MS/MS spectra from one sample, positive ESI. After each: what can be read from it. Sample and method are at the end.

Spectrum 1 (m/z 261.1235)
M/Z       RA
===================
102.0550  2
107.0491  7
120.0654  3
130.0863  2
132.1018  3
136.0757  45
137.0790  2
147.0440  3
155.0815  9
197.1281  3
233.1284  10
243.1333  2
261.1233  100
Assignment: The ion is C14H17N2O3+. tR 1.6 min.
Fragment ions: m/z 261.1233 C14H17N2O3+ precursor; m/z 233.1284 C13H17N2O2+; m/z 155.0815 C7H11N2O2+; m/z 147.0440 C9H7O2+; m/z 136.0757 C8H10NO+; m/z 130.0863 C6H12NO2+; m/z 120.0654 C4H10NO3+; m/z 107.0491 C7H7O+; m/z 102.0550 C4H8NO2+

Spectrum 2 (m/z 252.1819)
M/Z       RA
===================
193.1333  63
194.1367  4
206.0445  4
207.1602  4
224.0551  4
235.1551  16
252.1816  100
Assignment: Likely formula C12H21N5O ([M+H]+, ion C12H22N5O+). tR 2.0 min.
Fragment ions: m/z 252.1816 C12H22N5O+ precursor; m/z 235.1551 C12H19N4O+; m/z 207.1602 C11H19N4+; m/z 193.1333 C11H17N2O+
Candidates for C12H21N5O [M+H]+, with the chance of each: Arglecin, CC(C)Cc1ncc(CCCNC(=N)N)[nH]c1=O (0.21); CC(C)C1C(=O)C(CCCNC(=N)N)=NC=C1N (0.08); C=C1NC(CCCN=C(N)N)C(=O)N2CCCC12 (in silico) (0.03); none of these (0.68)

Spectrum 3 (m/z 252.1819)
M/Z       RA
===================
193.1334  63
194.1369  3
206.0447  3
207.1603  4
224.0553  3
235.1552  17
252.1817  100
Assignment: Likely formula C12H21N5O ([M+H]+, ion C12H22N5O+). tR 2.1 min.
Fragment ions: m/z 252.1817 C12H22N5O+ precursor; m/z 235.1552 C12H19N4O+; m/z 207.1603 C11H19N4+; m/z 193.1334 C11H17N2O+
Candidates for C12H21N5O [M+H]+, with the chance of each: Arglecin, CC(C)Cc1ncc(CCCNC(=N)N)[nH]c1=O (0.21); CC(C)C1C(=O)C(CCCNC(=N)N)=NC=C1N (0.08); C=C1NC(CCCN=C(N)N)C(=O)N2CCCC12 (in silico) (0.03); none of these (0.68)

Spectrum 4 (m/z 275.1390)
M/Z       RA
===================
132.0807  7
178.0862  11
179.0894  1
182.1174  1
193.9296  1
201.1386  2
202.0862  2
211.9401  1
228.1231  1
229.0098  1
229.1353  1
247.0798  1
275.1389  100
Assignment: Likely formula C15H18N2O3 ([M+H]+, ion C15H19N2O3+). tR 2.1 min.
Fragment ions: m/z 275.1389 C15H19N2O3+ precursor; m/z 202.0862 C12H12NO2+; m/z 201.1386 C13H17N2+; m/z 182.1174 C10H16NO2+; m/z 178.0862 C10H12NO2+; m/z 132.0807 C9H10N+
Candidates for C15H18N2O3 [M+H]+, with the chance of each: O=C(O)C1Cc2ccccc2CN1C(=O)C1CCCN1 (0.16); O=C(O)C1c2ccccc2CCN1C(=O)C1CCCN1 (0.05); O=C(O)C1CCCN1C(=O)C1Cc2ccccc2CN1 (0.03); none of these (0.76)

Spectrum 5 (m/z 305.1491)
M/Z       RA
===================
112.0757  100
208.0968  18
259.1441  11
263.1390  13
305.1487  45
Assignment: Likely formula C16H20N2O4 ([M+H]+, ion C16H21N2O4+). Likely class: Carboxylic acids and derivatives. tR 2.1 min.
Fragment ions: m/z 305.1487 C16H21N2O4+ precursor; m/z 263.1390 C14H19N2O3+; m/z 259.1441 C15H19N2O2+; m/z 208.0968 C11H14NO3+; m/z 112.0757 C6H10NO+
Candidates for C16H20N2O4 [M+H]+, with the chance of each: CC(=O)N1CCCC1C(=O)NC(Cc1ccccc1)C(=O)O (0.23); CC(=O)NC(Cc1ccccc1)C(=O)N1CCCC1C(=O)O (0.04); none of these (0.73)

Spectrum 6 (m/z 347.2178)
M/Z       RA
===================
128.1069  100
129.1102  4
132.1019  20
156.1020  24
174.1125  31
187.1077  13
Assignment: The ion is C16H31N2O6+. Likely class: Carboxylic acids and derivatives. tR 2.2 min.
Fragment ions: m/z 187.1077 C8H15N2O3+; m/z 174.1125 C8H16NO3+; m/z 156.1020 C8H14NO2+; m/z 132.1019 C6H14NO2+; m/z 128.1069 C7H14NO+
Candidates for C8H15NO3 [2M+H]+, with the chance of each: N-acetyl-l-leucine, CC(=O)NC(CC(C)C)C(=O)O (0.30); N-Acetyl-allo-isoleucine, CCC(C)C(NC(C)=O)C(=O)O (0.20); N-acetyl-d-norleucine, CCCCC(NC(C)=O)C(=O)O (0.17); none of these (0.33)

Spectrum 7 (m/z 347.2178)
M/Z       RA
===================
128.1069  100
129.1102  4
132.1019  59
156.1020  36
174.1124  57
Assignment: The ion is C16H31N2O6+. tR 2.3 min.
Fragment ions: m/z 174.1124 C8H16NO3+; m/z 156.1020 C8H14NO2+; m/z 132.1019 C6H14NO2+; m/z 128.1069 C7H14NO+

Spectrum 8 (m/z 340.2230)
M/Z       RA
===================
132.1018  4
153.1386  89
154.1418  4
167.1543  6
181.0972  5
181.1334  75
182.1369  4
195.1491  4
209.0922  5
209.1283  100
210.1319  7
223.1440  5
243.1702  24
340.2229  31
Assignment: Likely formula C17H29N3O4 ([M+H]+, ion C17H30N3O4+). tR 2.4 min.
Fragment ions: m/z 340.2229 C17H30N3O4+ precursor; m/z 243.1702 C12H23N2O3+; m/z 223.1440 C12H19N2O2+; m/z 209.1283 C11H17N2O2+; m/z 209.0922 C10H13N2O3+; m/z 195.1491 C11H19N2O+; m/z 181.1334 C10H17N2O+; m/z 181.0972 C9H13N2O2+; m/z 167.1543 C10H19N2+; m/z 153.1386 C9H17N2+; m/z 132.1018 C6H14NO2+

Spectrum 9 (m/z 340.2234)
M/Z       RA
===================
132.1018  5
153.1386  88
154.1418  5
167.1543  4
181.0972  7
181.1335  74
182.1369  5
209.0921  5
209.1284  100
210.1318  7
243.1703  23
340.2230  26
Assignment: Likely formula C17H29N3O4 ([M+H]+, ion C17H30N3O4+). tR 2.5 min.
Fragment ions: m/z 340.2230 C17H30N3O4+ precursor; m/z 243.1703 C12H23N2O3+; m/z 209.1284 C11H17N2O2+; m/z 209.0921 C10H13N2O3+; m/z 181.1335 C10H17N2O+; m/z 181.0972 C9H13N2O2+; m/z 167.1543 C10H19N2+; m/z 153.1386 C9H17N2+; m/z 132.1018 C6H14NO2+

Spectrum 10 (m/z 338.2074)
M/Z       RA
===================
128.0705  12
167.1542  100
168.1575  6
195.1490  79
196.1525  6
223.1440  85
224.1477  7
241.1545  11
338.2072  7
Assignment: Likely formula C17H27N3O4 ([M+H]+, ion C17H28N3O4+). tR 2.5 min.
Fragment ions: m/z 338.2072 C17H28N3O4+ precursor; m/z 241.1545 C12H21N2O3+; m/z 223.1440 C12H19N2O2+; m/z 195.1490 C11H19N2O+; m/z 167.1542 C10H19N2+; m/z 128.0705 C6H10NO2+

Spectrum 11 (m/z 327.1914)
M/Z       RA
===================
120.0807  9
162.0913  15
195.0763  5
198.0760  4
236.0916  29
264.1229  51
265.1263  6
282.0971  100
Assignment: Unknown. tR 2.6 min.

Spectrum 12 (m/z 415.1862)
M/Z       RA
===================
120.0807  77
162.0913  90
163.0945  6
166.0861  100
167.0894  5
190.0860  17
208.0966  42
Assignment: The ion is C22H27N2O6+. tR 2.6 min.
Fragment ions: m/z 208.0966 C11H14NO3+; m/z 190.0860 C11H12NO2+; m/z 166.0861 C9H12NO2+; m/z 162.0913 C10H12NO+; m/z 120.0807 C8H10N+
Candidates for C11H13NO3 [2M+H]+, with the chance of each: N-acetylphenylalanine, CC(=O)NC(Cc1ccccc1)C(=O)O (0.30); none of these (0.70)

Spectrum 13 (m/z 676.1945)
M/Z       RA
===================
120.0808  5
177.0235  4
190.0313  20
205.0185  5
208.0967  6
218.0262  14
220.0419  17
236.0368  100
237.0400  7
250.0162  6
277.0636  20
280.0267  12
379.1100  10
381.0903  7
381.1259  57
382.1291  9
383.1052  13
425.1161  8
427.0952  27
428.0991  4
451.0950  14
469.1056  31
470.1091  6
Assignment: Not annotated. tR 2.6 min.

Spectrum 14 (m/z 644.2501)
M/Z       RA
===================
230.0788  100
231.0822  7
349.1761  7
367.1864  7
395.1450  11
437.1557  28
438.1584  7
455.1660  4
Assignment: Not annotated. tR 2.7 min.

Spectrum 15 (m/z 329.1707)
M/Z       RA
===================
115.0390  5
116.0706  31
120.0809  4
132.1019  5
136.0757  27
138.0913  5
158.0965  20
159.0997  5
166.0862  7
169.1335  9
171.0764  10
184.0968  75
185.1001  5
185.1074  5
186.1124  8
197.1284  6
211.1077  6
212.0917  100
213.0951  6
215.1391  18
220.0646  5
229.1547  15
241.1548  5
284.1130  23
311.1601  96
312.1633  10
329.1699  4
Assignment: Likely formula C15H24N2O6 ([M+H]+, ion C15H25N2O6+). tR 2.7 min.
Fragment ions: m/z 329.1699 C15H25N2O6+ precursor; m/z 311.1601 C15H23N2O5+; m/z 284.1130 C13H18NO6+; m/z 241.1548 C12H21N2O3+; m/z 229.1547 C11H21N2O3+; m/z 215.1391 C10H19N2O3+; m/z 212.0917 C10H14NO4+; m/z 211.1077 C10H15N2O3+; m/z 197.1284 C10H17N2O2+; m/z 186.1124 C9H16NO3+; m/z 185.1074 C12H13N2+; m/z 184.0968 C9H14NO3+; m/z 171.0764 C7H11N2O3+; m/z 169.1335 C9H17N2O+; m/z 166.0862 C9H12NO2+; m/z 158.0965 C11H12N+; m/z 138.0913 C8H12NO+; m/z 136.0757 C8H10NO+; m/z 132.1019 C6H14NO2+; m/z 120.0809 C8H10N+; m/z 116.0706 C5H10NO2+; m/z 115.0390 C5H7O3+
Candidates for C15H24N2O6 [M+H]+, with the chance of each: CC(C)C(NC(=O)C1CCCN1C(=O)CCCC(=O)O)C(=O)O (in silico) (0.21); none of these (0.79)

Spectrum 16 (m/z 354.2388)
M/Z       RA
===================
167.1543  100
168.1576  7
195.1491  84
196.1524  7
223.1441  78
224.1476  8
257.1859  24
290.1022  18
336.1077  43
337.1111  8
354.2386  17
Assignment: Likely formula C18H31N3O4 ([M+H]+, ion C18H32N3O4+). tR 2.8 min.
Fragment ions: m/z 354.2386 C18H32N3O4+ precursor; m/z 257.1859 C13H25N2O3+; m/z 223.1441 C12H19N2O2+; m/z 195.1491 C11H19N2O+; m/z 167.1543 C10H19N2+

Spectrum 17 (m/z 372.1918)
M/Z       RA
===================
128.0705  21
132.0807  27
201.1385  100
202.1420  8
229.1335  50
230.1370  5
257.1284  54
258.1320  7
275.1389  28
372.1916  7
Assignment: Likely formula C20H25N3O4 ([M+H]+, ion C20H26N3O4+). Likely class: Carboxylic acids and derivatives. tR 2.8 min.
Fragment ions: m/z 372.1916 C20H26N3O4+ precursor; m/z 275.1389 C15H19N2O3+; m/z 257.1284 C15H17N2O2+; m/z 229.1335 C14H17N2O+; m/z 201.1385 C13H17N2+; m/z 132.0807 C9H10N+; m/z 128.0705 C6H10NO2+

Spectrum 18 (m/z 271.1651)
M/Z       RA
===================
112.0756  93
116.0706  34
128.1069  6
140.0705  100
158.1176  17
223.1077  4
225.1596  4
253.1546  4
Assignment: Likely formula C13H22N2O4 ([M+H]+, ion C13H23N2O4+). tR 2.9 min.
Fragment ions: m/z 253.1546 C13H21N2O3+; m/z 225.1596 C12H21N2O2+; m/z 223.1077 C11H15N2O3+; m/z 158.1176 C8H16NO2+; m/z 140.0705 C7H10NO2+; m/z 128.1069 C7H14NO+; m/z 116.0706 C5H10NO2+; m/z 112.0756 C6H10NO+

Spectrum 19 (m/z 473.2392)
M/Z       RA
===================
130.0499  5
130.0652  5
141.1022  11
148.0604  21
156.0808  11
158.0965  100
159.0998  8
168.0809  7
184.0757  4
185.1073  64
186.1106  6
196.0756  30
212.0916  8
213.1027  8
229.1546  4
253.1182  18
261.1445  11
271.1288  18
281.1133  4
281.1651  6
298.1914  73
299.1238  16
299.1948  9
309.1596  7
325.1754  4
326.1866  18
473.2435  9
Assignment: Likely formula C24H32N4O6 ([M+H]+, ion C24H33N4O6+). tR 3.0 min.
Fragment ions: m/z 473.2435 C24H33N4O6+ precursor; m/z 326.1866 C19H24N3O2+; m/z 325.1754 C16H25N2O5+; m/z 309.1596 C19H21N2O2+; m/z 299.1238 C13H19N2O6+; m/z 298.1914 C18H24N3O+; m/z 281.1651 C18H21N2O+; m/z 281.1133 C13H17N2O5+; m/z 271.1288 C12H19N2O5+; m/z 261.1445 C11H21N2O5+; m/z 253.1182 C12H17N2O4+; m/z 229.1546 C11H21N2O3+; m/z 213.1027 C13H13N2O+; m/z 212.0916 C10H14NO4+; m/z 196.0756 C13H10NO+; m/z 185.1073 C12H13N2+; m/z 184.0757 C12H10NO+; m/z 168.0809 C12H10N+; m/z 158.0965 C11H12N+; m/z 156.0808 C11H10N+; m/z 148.0604 C5H10NO4+; m/z 141.1022 C7H13N2O+; m/z 130.0652 C9H8N+; m/z 130.0499 C5H8NO3+

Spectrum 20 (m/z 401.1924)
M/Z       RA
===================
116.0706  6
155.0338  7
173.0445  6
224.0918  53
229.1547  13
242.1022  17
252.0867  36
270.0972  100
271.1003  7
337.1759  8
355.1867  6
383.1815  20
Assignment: Likely formula C18H28N2O8 ([M+H]+, ion C18H29N2O8+). Likely class: Carboxylic acids and derivatives. tR 3.0 min.
Fragment ions: m/z 383.1815 C18H27N2O7+; m/z 355.1867 C17H27N2O6+; m/z 337.1759 C17H25N2O5+; m/z 270.0972 C12H16NO6+; m/z 252.0867 C12H14NO5+; m/z 242.1022 C11H16NO5+; m/z 229.1547 C11H21N2O3+; m/z 224.0918 C11H14NO4+; m/z 173.0445 C7H9O5+; m/z 155.0338 C7H7O4+; m/z 116.0706 C5H10NO2+

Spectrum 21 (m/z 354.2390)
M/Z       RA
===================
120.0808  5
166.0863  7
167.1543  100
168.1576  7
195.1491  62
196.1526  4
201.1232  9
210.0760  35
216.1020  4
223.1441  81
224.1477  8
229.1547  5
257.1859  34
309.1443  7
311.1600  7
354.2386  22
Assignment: Likely formula C18H31N3O4 ([M+H]+, ion C18H32N3O4+). tR 3.0 min.
Fragment ions: m/z 354.2386 C18H32N3O4+ precursor; m/z 257.1859 C13H25N2O3+; m/z 229.1547 C11H21N2O3+; m/z 223.1441 C12H19N2O2+; m/z 210.0760 C10H12NO4+; m/z 201.1232 C9H17N2O3+; m/z 195.1491 C11H19N2O+; m/z 167.1543 C10H19N2+; m/z 166.0863 C9H12NO2+; m/z 120.0808 C8H10N+

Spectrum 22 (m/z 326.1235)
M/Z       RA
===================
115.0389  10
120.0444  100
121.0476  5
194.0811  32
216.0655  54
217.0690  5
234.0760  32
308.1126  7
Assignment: The ion is C15H20NO7+. tR 3.0 min.
Fragment ions: m/z 308.1126 C15H18NO6+; m/z 234.0760 C12H12NO4+; m/z 216.0655 C12H10NO3+; m/z 194.0811 C10H12NO3+; m/z 120.0444 C7H6NO+; m/z 115.0389 C5H7O3+

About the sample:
Source: Actinobacteria bacterium OV450
Mass spectrometer: Q Exactive
Sample: medium: R2A; strain: Actinobacteria bacterium OV450; method: C18 reverse phase, positive mode, Q Exactive; extract: methanol-water (1:1); material: culture supernatant
Dataset: Populus trees 153 microbial isolates
